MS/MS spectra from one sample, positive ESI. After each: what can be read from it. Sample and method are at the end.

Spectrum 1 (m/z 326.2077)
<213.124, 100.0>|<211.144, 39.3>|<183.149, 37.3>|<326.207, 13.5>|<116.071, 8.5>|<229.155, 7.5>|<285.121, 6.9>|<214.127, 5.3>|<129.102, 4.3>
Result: Ion C16H28N3O4+, likely [M+H]+ of C16H27N3O4; structure open. Class: Polypeptides. Observed at 85 s.
Peak formulas, by exact mass: m/z 326.207 C16H28N3O4+ (precursor); m/z 229.155 C11H21N2O3+; m/z 213.124 C10H17N2O3+; m/z 211.144 C11H19N2O2+; m/z 183.149 C10H19N2O+; m/z 116.071 C5H10NO2+
Structure candidates for C16H27N3O4 [M+H]+, most likely first: Ile-Pro-Pro, CCC(C)C(N)C(=O)N1CCCC1C(=O)N1CCCC1C(=O)O (0.47); Leu-Pro-Pro, CC(C)CC(N)C(=O)N1CCCC1C(=O)N1CCCC1C(=O)O (0.32); none of these (0.21)

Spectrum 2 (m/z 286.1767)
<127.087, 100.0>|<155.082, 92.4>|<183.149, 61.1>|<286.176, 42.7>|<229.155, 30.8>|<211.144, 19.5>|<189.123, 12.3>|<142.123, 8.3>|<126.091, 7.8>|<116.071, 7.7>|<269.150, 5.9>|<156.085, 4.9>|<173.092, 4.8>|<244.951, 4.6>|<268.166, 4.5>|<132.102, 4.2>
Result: Ion C13H24N3O4+, likely [M+H]+ of C13H23N3O4; structure open. Class: Polypeptides. Observed at 85 s.
Peak formulas, by exact mass: m/z 286.176 C13H24N3O4+ (precursor); m/z 269.150 C13H21N2O4+; m/z 268.166 C13H22N3O3+; m/z 229.155 C11H21N2O3+; m/z 211.144 C11H19N2O2+; m/z 189.123 C8H17N2O3+; m/z 183.149 C10H19N2O+; m/z 173.092 C7H13N2O3+; m/z 155.082 C7H11N2O2+; m/z 142.123 C8H16NO+; m/z 132.102 C6H14NO2+; m/z 127.087 C6H11N2O+; m/z 126.091 C7H12NO+; m/z 116.071 C5H10NO2+
Structure candidates for C13H23N3O4 [M+H]+, most likely first: Gly-Pro-Ile, CCC(C)C(NC(=O)C1CCCN1C(=O)CN)C(=O)O (0.20); Gly-Pro-Leu, CC(C)CC(NC(=O)C1CCCN1C(=O)CN)C(=O)O (0.17); none of these (0.63)

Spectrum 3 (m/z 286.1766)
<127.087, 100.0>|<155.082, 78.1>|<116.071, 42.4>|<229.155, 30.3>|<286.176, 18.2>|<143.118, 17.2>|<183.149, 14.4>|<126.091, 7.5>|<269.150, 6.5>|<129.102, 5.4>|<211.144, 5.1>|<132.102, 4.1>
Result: Ion C13H24N3O4+, likely [M+H]+ of C13H23N3O4; structure open. Class: Polypeptides. Observed at 90 s.
Peak formulas, by exact mass: m/z 286.176 C13H24N3O4+ (precursor); m/z 269.150 C13H21N2O4+; m/z 229.155 C11H21N2O3+; m/z 211.144 C11H19N2O2+; m/z 183.149 C10H19N2O+; m/z 155.082 C7H11N2O2+; m/z 143.118 C7H15N2O+; m/z 132.102 C6H14NO2+; m/z 127.087 C6H11N2O+; m/z 126.091 C7H12NO+; m/z 116.071 C5H10NO2+
Structure candidates for C13H23N3O4 [M+H]+, most likely first: Gly-Pro-Ile, CCC(C)C(NC(=O)C1CCCN1C(=O)CN)C(=O)O (0.20); Gly-Pro-Leu, CC(C)CC(NC(=O)C1CCCN1C(=O)CN)C(=O)O (0.17); none of these (0.63)

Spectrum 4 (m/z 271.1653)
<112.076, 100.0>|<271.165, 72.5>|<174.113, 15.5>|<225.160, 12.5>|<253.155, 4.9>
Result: Ion C13H23N2O4+, likely [M+H]+ of C13H22N2O4; structure open. Class: Carboxylic acids and derivatives. Observed at 93 s.
Peak formulas, by exact mass: m/z 271.165 C13H23N2O4+ (precursor); m/z 253.155 C13H21N2O3+; m/z 225.160 C12H21N2O2+; m/z 174.113 C8H16NO3+; m/z 112.076 C6H10NO+

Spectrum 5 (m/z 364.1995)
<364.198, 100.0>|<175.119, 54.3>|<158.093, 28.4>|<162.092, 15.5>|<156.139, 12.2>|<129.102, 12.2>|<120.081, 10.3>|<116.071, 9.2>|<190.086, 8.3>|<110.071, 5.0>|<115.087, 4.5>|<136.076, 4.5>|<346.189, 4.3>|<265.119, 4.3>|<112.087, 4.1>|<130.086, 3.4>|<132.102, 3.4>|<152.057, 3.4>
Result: The ion is C17H26N5O4+. Possibly formed in the source. Observed at 105 s.
Peak formulas, by exact mass: m/z 364.198 C17H26N5O4+ (precursor); m/z 346.189 C17H24N5O3+; m/z 265.119 C13H17N2O4+; m/z 190.086 C11H12NO2+; m/z 175.119 C6H15N4O2+; m/z 162.092 C10H12NO+; m/z 158.093 C6H12N3O2+; m/z 156.139 C9H18NO+; m/z 152.057 C5H6N5O+; m/z 136.076 C8H10NO+; m/z 132.102 C6H14NO2+; m/z 130.086 C6H12NO2+; m/z 116.071 C5H10NO2+; m/z 115.087 C5H11N2O+; m/z 112.087 C5H10N3+; m/z 110.071 C5H8N3+

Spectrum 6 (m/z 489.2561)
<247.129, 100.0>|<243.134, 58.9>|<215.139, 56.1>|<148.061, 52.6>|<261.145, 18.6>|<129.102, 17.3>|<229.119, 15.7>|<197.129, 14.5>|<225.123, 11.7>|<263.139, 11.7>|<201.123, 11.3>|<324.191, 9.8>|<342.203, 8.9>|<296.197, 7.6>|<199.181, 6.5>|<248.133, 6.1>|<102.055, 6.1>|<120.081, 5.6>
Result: Ion C21H37N4O9+, likely [M+H]+ of C21H36N4O9; structure open. Class: Polypeptides. Observed at 83 s.
Peak formulas, by exact mass: m/z 342.203 C16H28N3O5+; m/z 324.191 C16H26N3O4+; m/z 296.197 C15H26N3O3+; m/z 263.139 C14H19N2O3+; m/z 261.145 C11H21N2O5+; m/z 247.129 C10H19N2O5+; m/z 243.134 C11H19N2O4+; m/z 229.119 C10H17N2O4+; m/z 225.123 C11H17N2O3+; m/z 215.139 C10H19N2O3+; m/z 201.123 C9H17N2O3+; m/z 199.181 C11H23N2O+; m/z 197.129 C10H17N2O2+; m/z 148.061 C5H10NO4+; m/z 102.055 C4H8NO2+

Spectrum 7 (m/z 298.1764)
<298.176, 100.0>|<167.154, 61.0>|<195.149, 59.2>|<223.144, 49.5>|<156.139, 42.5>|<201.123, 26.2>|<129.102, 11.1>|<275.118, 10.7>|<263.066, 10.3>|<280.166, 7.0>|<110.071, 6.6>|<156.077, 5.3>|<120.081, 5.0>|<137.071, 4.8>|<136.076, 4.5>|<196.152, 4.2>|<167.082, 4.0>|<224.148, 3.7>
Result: Tentative composition C14H24N3O4+. Observed at 93 s.
Peak formulas, by exact mass: m/z 298.176 C14H24N3O4+ (precursor); m/z 280.166 C14H22N3O3+; m/z 223.144 C12H19N2O2+; m/z 201.123 C9H17N2O3+; m/z 195.149 C11H19N2O+; m/z 167.154 C10H19N2+; m/z 167.082 C8H11N2O2+; m/z 156.139 C9H18NO+; m/z 156.077 C6H10N3O2+; m/z 137.071 C7H9N2O+; m/z 136.076 C8H10NO+; m/z 110.071 C5H8N3+

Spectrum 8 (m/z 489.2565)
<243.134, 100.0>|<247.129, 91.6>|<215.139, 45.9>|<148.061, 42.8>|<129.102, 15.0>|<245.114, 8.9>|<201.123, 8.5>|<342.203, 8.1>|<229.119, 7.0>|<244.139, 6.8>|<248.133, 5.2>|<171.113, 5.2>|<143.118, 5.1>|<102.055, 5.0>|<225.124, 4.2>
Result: Ion C21H37N4O9+, likely [M+H]+ of C21H36N4O9; structure open. Class: Polypeptides. Observed at 100 s.
Peak formulas, by exact mass: m/z 342.203 C16H28N3O5+; m/z 247.129 C10H19N2O5+; m/z 245.114 C10H17N2O5+; m/z 243.134 C11H19N2O4+; m/z 229.119 C10H17N2O4+; m/z 225.124 C11H17N2O3+; m/z 215.139 C10H19N2O3+; m/z 201.123 C9H17N2O3+; m/z 171.113 C8H15N2O2+; m/z 148.061 C5H10NO4+; m/z 143.118 C7H15N2O+; m/z 102.055 C4H8NO2+

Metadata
Organism or sample type: Bacillus sp. BK450
Instrument: Q Exactive
Study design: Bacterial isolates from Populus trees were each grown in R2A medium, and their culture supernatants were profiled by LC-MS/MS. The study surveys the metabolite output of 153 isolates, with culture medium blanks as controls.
Medium: R2A
Method: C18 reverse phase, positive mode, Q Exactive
Extract: methanol-water (1:1)
Material: culture supernatant
Strain: Bacillus sp. BK450
Title: Populus trees 153 microbial isolates
Tags: Populus tree, Plant-microbiome
